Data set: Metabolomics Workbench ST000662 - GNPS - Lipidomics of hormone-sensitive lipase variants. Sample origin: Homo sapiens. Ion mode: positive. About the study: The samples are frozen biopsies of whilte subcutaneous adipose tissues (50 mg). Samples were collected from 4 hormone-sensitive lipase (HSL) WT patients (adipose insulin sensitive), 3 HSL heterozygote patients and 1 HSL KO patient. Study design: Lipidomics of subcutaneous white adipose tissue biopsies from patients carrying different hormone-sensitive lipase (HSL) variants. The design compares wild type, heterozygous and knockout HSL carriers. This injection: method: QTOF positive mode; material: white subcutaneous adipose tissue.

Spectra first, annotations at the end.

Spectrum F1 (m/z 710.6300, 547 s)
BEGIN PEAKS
239.237; 3
265.253; 4 <C18H33O+>
383.316; 11 <C23H43O4+>
409.332; 30 <C25H45O4+>
411.348; 80 <C25H47O4+>
437.363; 100 <C27H49O4+>
439.378; 10 <C27H51O4+>
465.395; 28 <C29H53O4+>
467.409; 6 <C29H55O4+>
493.425; 23 <C31H57O4+>
495.441; 14 <C31H59O4+>
521.456; 16 <C33H61O4+>
523.472; 16 <C33H63O4+>
549.488; 7 <C35H65O4+>
577.519; 86 <C37H69O4+>
605.551; 33 <C39H73O4+>
633.581; 4 <C41H77O4+ (C2H7NO2 lost)>
693.603; 4 <C43H81O6+ (NH3 lost)>
708.376; 3
710.628; 54 <C43H84NO6+ precursor>
END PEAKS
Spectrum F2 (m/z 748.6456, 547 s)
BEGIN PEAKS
263.237; 2 <C18H31O+>
407.317; 3 <C25H43O4+>
421.332; 5 <C26H45O4+>
423.347; 7 <C26H47O4+>
425.365; 3 <C26H49O4+>
435.345; 3
437.359; 4
439.377; 10 <C27H51O4+>
449.363; 10 <C28H49O4+>
451.380; 17 <C28H51O4+>
453.395; 4 <C28H53O4+>
463.378; 2 <C29H51O4+>
465.390; 4
466.460; 2
489.394; 4 <C31H53O4+>
491.409; 9 <C31H55O4+>
492.478; 6 <C32H62NO2+>
493.427; 5 <C31H57O4+>
494.495; 6 <C32H64NO2+>
503.408; 4
512.504; 2 <C32H66NO3+>
519.439; 17 <C33H59O4+>
520.509; 15 <C34H66NO2+>
521.458; 3 <C33H61O4+>
522.523; 5 <C34H68NO2+>
538.520; 5 <C34H68NO3+>
547.471; 13 <C35H63O4+>
548.542; 3 <C36H70NO2+>
559.474; 3 <C36H63O4+>
561.488; 5 <C36H65O4+>
615.531; 2
629.550; 17 <C41H73O4+>
643.565; 5 <C42H75O4+>
730.706; 10
731.619; 6 <C46H83O6+ (NH3 lost)>
748.644; 100 <C46H86NO6+ precursor>
END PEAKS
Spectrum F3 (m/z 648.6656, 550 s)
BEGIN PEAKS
266.286; 20 <C18H36N+>
268.300; 2 <C18H38N+>
280.300; 4 <C19H38N+>
282.317; 1 <C19H40N+>
284.296; 4 <C18H38NO+>
294.317; 1
298.311; 1
354.372; 1
368.391; 2 <C24H50NO+>
382.404; 8 <C25H52NO+>
618.651; 1
630.484; 1
630.655; 31 <C43H84NO+ (H2O lost)>
631.625; 1
646.606; 1
648.665; 100 <C43H86NO2+ precursor>
END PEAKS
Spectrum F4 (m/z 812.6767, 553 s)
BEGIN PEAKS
201.164; 1
203.180; 1 <C15H23+>
229.179; 1 <C13H25O3+>
269.227; 2 <C20H29+>
285.223; 1
287.237; 3 <C20H31O+>
313.266; 1
337.275; 2 <C21H37O3+>
465.395; 2 <C29H53O4+>
489.395; 1
491.409; 28 <C31H55O4+>
493.425; 6 <C31H57O4+>
513.392; 2
515.409; 9 <C33H55O4+>
517.424; 5 <C33H57O4+>
519.440; 2 <C33H59O4+>
521.454; 1
523.467; 1
539.409; 1
541.425; 2 <C35H57O4+>
545.455; 1
551.503; 4 <C35H67O4+>
567.440; 1
569.457; 1
573.490; 1
579.534; 1
595.474; 3 <C39H63O4+>
597.487; 3 <C39H65O4+>
599.506; 2 <C39H67O4+>
601.519; 4 <C39H69O4+>
623.503; 8 <C41H67O4+>
625.518; 3 <C41H69O4+>
777.634; 1
795.647; 13
810.099; 1
812.675; 100 <C51H90NO6+ precursor>
END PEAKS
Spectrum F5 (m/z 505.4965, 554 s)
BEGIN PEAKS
57.075; 1
69.075; 1
71.089; 1
83.089; 2
97.104; 2
109.103; 1
111.119; 1
119.086; 1
121.102; 2 <C9H13+>
123.118; 2 <C9H15+>
125.133; 1
133.101; 2 <C10H13+>
135.116; 2 <C10H15+>
139.150; 1
147.118; 3
149.133; 3 <C11H17+>
151.112; 1 <C10H15O+>
161.134; 3
163.148; 3 <C12H19+>
165.128; 2 <C11H17O+>
165.164; 2 <C12H21+>
167.144; 2 <C11H19O+>
175.148; 3 <C13H19+>
179.144; 2 <C12H19O+>
179.180; 2 <C13H23+>
181.159; 1
189.165; 2
193.160; 2
205.194; 1
219.212; 2 <C16H27+>
237.222; 2 <C16H29O+>
245.227; 21 <C18H29+>
255.233; 2 <C16H31O2+>
263.238; 33 <C18H31O+>
281.249; 11 <C18H33O2+>
505.499; 100 <C34H65O2+ precursor>
END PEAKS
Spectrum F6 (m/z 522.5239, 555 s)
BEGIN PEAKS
57.074; 3
69.073; 3
81.072; 3
83.088; 3
95.087; 3
97.103; 5
109.103; 2
111.118; 2
119.087; 2
121.102; 3
123.118; 3
133.102; 4 <C10H13+>
135.118; 3
137.133; 3
147.117; 4 <C11H15+>
149.133; 5 <C11H17+>
151.112; 2
161.133; 6 <C12H17+>
163.148; 4
165.129; 3
165.165; 2
175.149; 4
179.144; 4
179.181; 3
181.159; 2
189.165; 3
193.158; 4
207.175; 2
219.211; 3
221.227; 2
245.227; 28 <C18H29+>
263.238; 52 <C18H31O+>
265.251; 2
281.247; 14 <C18H33O2+>
505.499; 100 <C34H65O2+ (NH3 lost)>
522.524; 74 <C34H68NO2+ precursor>
END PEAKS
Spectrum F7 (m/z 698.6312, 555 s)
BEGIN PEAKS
339.291; 4
340.293; 5
341.295; 3
383.315; 4
397.332; 34 <C24H45O4+>
398.371; 6
399.374; 5
411.348; 18 <C25H47O4+>
425.363; 35 <C26H49O4+>
439.379; 7 <C27H51O4+>
453.395; 5 <C28H53O4+>
481.425; 6 <C30H57O4+>
509.457; 4 <C32H61O4+>
551.505; 2
565.519; 9 <C36H69O4+>
579.535; 25 <C37H71O4+>
593.548; 16
661.615; 6
662.617; 3
663.620; 98
681.629; 4
698.631; 100 <C42H84NO6+ precursor>
END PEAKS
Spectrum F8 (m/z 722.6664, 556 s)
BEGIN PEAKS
339.290; 11 <C21H39O3+>
365.306; 3
397.368; 3
423.384; 14 <C27H51O3+>
425.400; 2
687.629; 100 <C45H83O4+ (H2O + NH3 lost)>
705.637; 4
722.665; 24 <C45H88NO5+ precursor>
END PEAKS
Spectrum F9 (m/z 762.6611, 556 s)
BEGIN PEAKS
135.118; 3
261.222; 9 <C18H29O+>
263.237; 6 <C18H31O+>
317.247; 3
435.347; 4 <C27H47O4+>
437.362; 6 <C27H49O4+>
439.378; 6 <C27H51O4+>
463.378; 30 <C29H51O4+>
465.394; 95 <C29H53O4+>
467.409; 59 <C29H55O4+>
489.394; 83 <C31H53O4+>
491.409; 29 <C31H55O4+>
493.425; 5 <C31H57O4+>
506.493; 4
517.425; 63 <C33H57O4+>
519.440; 17 <C33H59O4+>
521.456; 2
545.456; 56 <C35H61O4+>
547.472; 37 <C35H63O4+>
549.487; 6 <C35H65O4+>
573.487; 45 <C37H65O4+>
575.503; 65 <C37H67O4+>
601.518; 17 <C39H69O4+>
629.550; 5 <C41H73O4+>
657.580; 6 <C43H77O4+>
727.622; 8 <C47H83O5+ (H2O + NH3 lost)>
744.723; 3
745.634; 30 <C47H85O6+ (NH3 lost)>
760.244; 5
762.660; 100 <C47H88NO6+ precursor>
END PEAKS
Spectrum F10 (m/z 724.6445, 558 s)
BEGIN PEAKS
337.276; 1
338.277; 2
339.280; 1
397.332; 4 <C24H45O4+>
409.331; 4 <C25H45O4+>
411.347; 2 <C25H47O4+>
423.347; 19 <C26H47O4+>
425.362; 33 <C26H49O4+>
426.401; 3
427.406; 2
437.362; 12 <C27H49O4+>
439.377; 3 <C27H51O4+>
451.378; 20 <C28H51O4+>
453.396; 4 <C28H53O4+>
465.393; 14 <C29H53O4+>
467.410; 4 <C29H55O4+>
479.409; 11 <C30H55O4+>
481.424; 3 <C30H57O4+>
493.423; 2
495.441; 1
507.440; 9 <C32H59O4+>
509.455; 8 <C32H61O4+>
521.457; 3 <C33H61O4+>
523.472; 4 <C33H63O4+>
535.472; 5 <C34H63O4+>
537.489; 7 <C34H65O4+>
549.486; 1
563.503; 4 <C36H67O4+>
577.519; 3 <C37H69O4+>
591.534; 9 <C38H71O4+>
605.549; 25 <C39H73O4+>
619.565; 6 <C40H75O4+>
689.634; 16 <C44H83NO4+•>
706.707; 3
707.620; 2 <C44H83O6+ (NH3 lost)>
724.645; 100 <C44H86NO6+ precursor>
END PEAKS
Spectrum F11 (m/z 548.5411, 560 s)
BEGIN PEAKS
67.057; 2
69.073; 4
81.073; 4
83.088; 6
95.088; 5
97.103; 7
109.102; 4 <C8H13+>
111.118; 5
121.102; 3
123.118; 5 <C9H15+>
125.134; 4 <C9H17+>
133.101; 3
135.117; 3
137.133; 3
147.117; 3
149.133; 4 <C11H17+>
151.149; 3
161.131; 3
163.148; 3
165.164; 4
175.149; 3
179.179; 3
189.167; 3
193.159; 2
245.226; 11 <C18H29+>
249.260; 3
263.238; 19 <C18H31O+>
281.247; 7 <C18H33O2+>
307.262; 2
377.340; 2
391.357; 2
405.376; 2
447.419; 2
513.503; 6 <C36H65O+ (H2O + NH3 lost)>
531.514; 100 <C36H67O2+ (NH3 lost)>
548.540; 90 <C36H70NO2+ precursor>
END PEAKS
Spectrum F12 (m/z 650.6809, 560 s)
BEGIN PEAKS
282.317; 36 <C19H40N+>
300.327; 7 <C19H42NO+>
368.390; 15 <C24H50NO+>
632.670; 46 <C43H86NO+ (H2O lost)>
648.613; 1
650.680; 100 <C43H88NO2+ precursor>
END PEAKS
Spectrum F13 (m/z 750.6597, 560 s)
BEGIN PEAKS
263.237; 2 <C18H31O+>
266.285; 2 <C18H36N+>
284.296; 2 <C18H38NO+>
423.347; 4 <C26H47O4+>
437.364; 2 <C27H49O4+>
451.378; 17 <C28H51O4+>
453.394; 35 <C28H53O4+>
463.380; 2 <C29H51O4+>
465.394; 5 <C29H53O4+>
467.409; 2 <C29H55O4+>
477.394; 13 <C30H53O4+>
479.409; 8 <C30H55O4+>
491.410; 28 <C31H55O4+>
493.425; 3 <C31H57O4+>
494.493; 12 <C32H64NO2+>
504.515; 2 <C34H66NO+>
505.425; 13 <C32H57O4+>
507.440; 4 <C32H59O4+>
512.504; 5 <C32H66NO3+>
519.441; 7 <C33H59O4+>
521.456; 2 <C33H61O4+>
522.524; 22 <C34H68NO2+>
533.456; 12 <C34H61O4+>
535.472; 8 <C34H63O4+>
540.535; 8 <C34H70NO3+>
547.471; 9 <C35H63O4+>
549.485; 5
561.487; 24 <C36H65O4+>
563.502; 8 <C36H67O4+>
575.503; 8 <C37H67O4+>
589.520; 2 <C38H69O4+>
631.566; 5 <C41H75O4+>
732.720; 10
733.640; 2 <C46H85O6+ (NH3 lost)>
748.293; 2
750.662; 100 <C46H88NO6+ precursor>
END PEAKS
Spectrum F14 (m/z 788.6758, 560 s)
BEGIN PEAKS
135.118; 2
243.212; 2
261.222; 7 <C18H29O+>
263.238; 4 <C18H31O+>
317.249; 2
337.275; 2
439.379; 3
465.394; 7 <C29H53O4+>
467.411; 6 <C29H55O4+>
489.394; 41 <C31H53O4+>
491.410; 85 <C31H55O4+>
493.426; 54 <C31H57O4+>
506.493; 5 <C33H64NO2+>
508.509; 9 <C33H66NO2+>
515.410; 27 <C33H55O4+>
517.425; 33 <C33H57O4+>
519.441; 12 <C33H59O4+>
521.455; 2
526.518; 3
543.441; 17 <C35H59O4+>
545.456; 13 <C35H61O4+>
547.472; 4 <C35H63O4+>
571.472; 33 <C37H63O4+>
573.488; 36 <C37H65O4+>
575.503; 10 <C37H67O4+>
599.504; 45 <C39H67O4+>
601.519; 34 <C39H69O4+>
627.536; 2
753.638; 9 <C49H85O5+ (H2O + NH3 lost)>
770.739; 6
771.649; 45 <C49H87O6+ (NH3 lost)>
786.172; 4
788.675; 100 <C49H90NO6+ precursor>
END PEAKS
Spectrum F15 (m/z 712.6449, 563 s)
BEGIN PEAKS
155.144; 3
183.175; 3
211.206; 4
239.237; 3
411.348; 6 <C25H47O4+>
439.379; 100 <C27H51O4+>
467.410; 99 <C29H55O4+>
495.441; 100 <C31H59O4+>
523.472; 77 <C33H63O4+>
551.503; 9 <C35H67O4+>
710.387; 2
712.644; 44 <C43H86NO6+ precursor>
END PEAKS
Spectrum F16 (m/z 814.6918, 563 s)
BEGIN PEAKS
163.148; 2
183.175; 3
243.212; 3
257.212; 3
261.222; 11 <C18H29O+>
263.238; 5 <C18H31O+>
317.248; 4
337.274; 4 <C21H37O3+>
491.410; 11 <C31H55O4+>
493.425; 6 <C31H57O4+>
515.409; 20 <C33H55O4+>
517.425; 100 <C33H57O4+>
519.441; 91 <C33H59O4+>
521.455; 3
523.450; 2
543.440; 12 <C35H59O4+>
545.456; 5 <C35H61O4+>
569.455; 4 <C37H61O4+>
571.472; 10 <C37H63O4+>
597.487; 89 <C39H65O4+>
599.502; 44 <C39H67O4+>
601.518; 6 <C39H69O4+>
625.518; 11 <C41H69O4+>
627.534; 3
779.654; 12 <C51H87O5+ (H2O + NH3 lost)>
797.664; 64 <C51H89O6+ (NH3 lost)>
812.106; 6
814.691; 87 <C51H92NO6+ precursor>
END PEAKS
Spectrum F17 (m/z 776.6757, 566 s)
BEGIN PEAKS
266.286; 6 <C18H36N+>
282.279; 6 <C18H36NO+>
284.296; 11 <C18H38NO+>
477.394; 18 <C30H53O4+>
479.409; 67 <C30H55O4+>
481.425; 44 <C30H57O4+>
489.395; 9 <C31H53O4+>
491.409; 14 <C31H55O4+>
494.493; 57 <C32H64NO2+>
502.499; 10 <C34H64NO+>
503.409; 32 <C32H55O4+>
504.512; 6 <C34H66NO+>
505.424; 16 <C32H57O4+>
512.502; 22 <C32H66NO3+>
517.425; 51 <C33H57O4+>
519.440; 38 <C33H59O4+>
520.509; 100 <C34H66NO2+>
522.523; 60 <C34H68NO2+>
531.439; 13
533.457; 6 <C34H61O4+>
538.518; 44 <C34H68NO3+>
540.533; 22
545.456; 9 <C35H61O4+>
547.472; 8 <C35H63O4+>
548.541; 8 <C36H70NO2+>
559.471; 44 <C36H63O4+>
561.487; 30 <C36H65O4+>
573.486; 14 <C37H65O4+>
575.503; 34 <C37H67O4+>
587.502; 12 <C38H67O4+>
589.519; 12 <C38H69O4+>
601.517; 7
741.633; 6
758.737; 76
759.650; 22 <C48H87O6+ (NH3 lost)>
776.673; 22 <C48H90NO6+ precursor>
END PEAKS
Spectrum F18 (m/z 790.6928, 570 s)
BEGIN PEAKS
95.088; 2
121.103; 3
123.118; 2
135.118; 3
155.144; 3
183.176; 3
237.222; 4 <C16H29O+>
245.228; 4 <C18H29+>
257.212; 3
263.238; 13 <C18H31O+>
265.254; 3
311.259; 3
319.265; 3
337.276; 3
491.410; 66 <C31H55O4+>
493.425; 100 <C31H57O4+>
495.442; 2
517.426; 14 <C33H57O4+>
519.440; 89 <C33H59O4+>
521.459; 4 <C33H61O4+>
545.456; 55 <C35H61O4+>
547.472; 61 <C35H63O4+>
573.487; 91 <C37H65O4+>
575.503; 30 <C37H67O4+>
601.518; 69 <C39H69O4+>
603.534; 6 <C39H71O4+>
755.655; 7 <C49H87O5+ (H2O + NH3 lost)>
773.665; 32 <C49H89O6+ (NH3 lost)>
788.189; 6
790.691; 39 <C49H92NO6+ precursor>
END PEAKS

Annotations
F1 (710.6300): [M+NH4]+ of TG 40:1, C43H80O6 (rule-based lipid annotation).
F2 (748.6456): Composition C46H86NO6+; not identified further. Likely class: Glycerolipids.
F3 (648.6656): Tentative composition C43H86NO2+.
F4 (812.6767): [M+NH4]+ of TG 48:6, C51H86O6 (rule-based lipid annotation).
F5 (505.4965): Ion C34H65O2+, likely [M+H]+ of C34H64O2; structure open. Likely class: Fatty Acyls.
Chance of each structure for C34H64O2 [M+H]+: Palmityl linoleate, CCCCCC=CCC=CCCCCCCCC(=O)OCCCCCCCCCCCCCCCC (0.30) | 2-hexyldecyl (9Z,12Z)-octadeca-9,12-dienoate, CCCCCC=CCC=CCCCCCCCC(=O)OCC(CCCCCC)CCCCCCCC (0.06) | 13-methylpentadecyl (9Z,12Z)-octadeca-9,12-dienoate, CCCCCC=CCC=CCCCCCCCC(=O)OCCCCCCCCCCCCC(C)CC (0.05) | 14-methylpentadecyl (9Z,12Z)-octadeca-9,12-dienoate, CCCCCC=CCC=CCCCCCCCC(=O)OCCCCCCCCCCCCCC(C)C (0.04) | something else (0.55)
F6 (522.5239): Composition C34H68NO2+; not identified further. Likely class: Fatty Acyls. Confidence 0.99.
F7 (698.6312): Composition C42H84NO6+; not identified further. Likely class: Glycerolipids.
F8 (722.6664): Ion C45H88NO5+, likely [M+NH4]+ of C45H84O5; structure open. Likely class: Glycerolipids.
F9 (762.6611): Level 3: TG 44:3 | C47H84O6 | [M+NH4]+.
F10 (724.6445): Composition C44H86NO6+; not identified further. Likely class: Glycerolipids.
F11 (548.5411): Ion C36H70NO2+, likely [M+NH4]+ of C36H66O2; structure open. Confidence 0.94.
Chance of each structure for C36H66O2 [M+NH4]+: Oleyl linoleate, CCCCCC=CCC=CCCCCCCCC(=O)OCCCCCCCCC=CCCCCCCCC (0.06) | CCCCCCCCCCCCCCCC(=O)OCCC(C)CCC1(C)C(C)CCC2(C)C(C)=CCCC21 (in silico) (0.06) | CCC=CCC=CCC=CCCCCCCCCCCOC(=O)CCCCCCCCCCCCCCC (in silico) (0.03) | C=C1CCC2C(C)(C)CCCC2(C)C1CCC(C)CCOC(=O)CCCCCCCCCCCCCCC (in silico) (0.03) | something else (0.82)
F12 (650.6809): Ion C43H88NO2+, likely [M+H]+ of C43H87NO2; structure open. Likely class: Sphingolipids. Confidence 0.94.
Chance of each structure for C43H87NO2 [M+H]+: CCCCCCCCCCCCCCCCCCCCCCCC(=O)NC(CC)C(O)CCCCCCCCCCCCCCC (in silico) (0.08) | CCCCCCCCCCCCCCCCCCCCCCCC(=O)NC(C)C(O)CCCCCCCCCCCCCCCC (in silico) (0.07) | something else (0.85)
F13 (750.6597): Composition C46H88NO6+; not identified further. Likely class: Glycerolipids. Confidence 0.99.
F14 (788.6758): Lipid: TG 46:4 (C49H86O6, [M+NH4]+).
F15 (712.6449): Level 3: TG 40:0 | C43H82O6 | [M+NH4]+.
F16 (814.6918): triacylglycerol; TG 48:5; C51H88O6; [M+NH4]+.
F17 (776.6757): Composition C48H90NO6+; not identified further. Likely class: Glycerolipids. Confidence 0.99.
F18 (790.6928): Lipid: TG 46:3 (C49H88O6, [M+NH4]+).
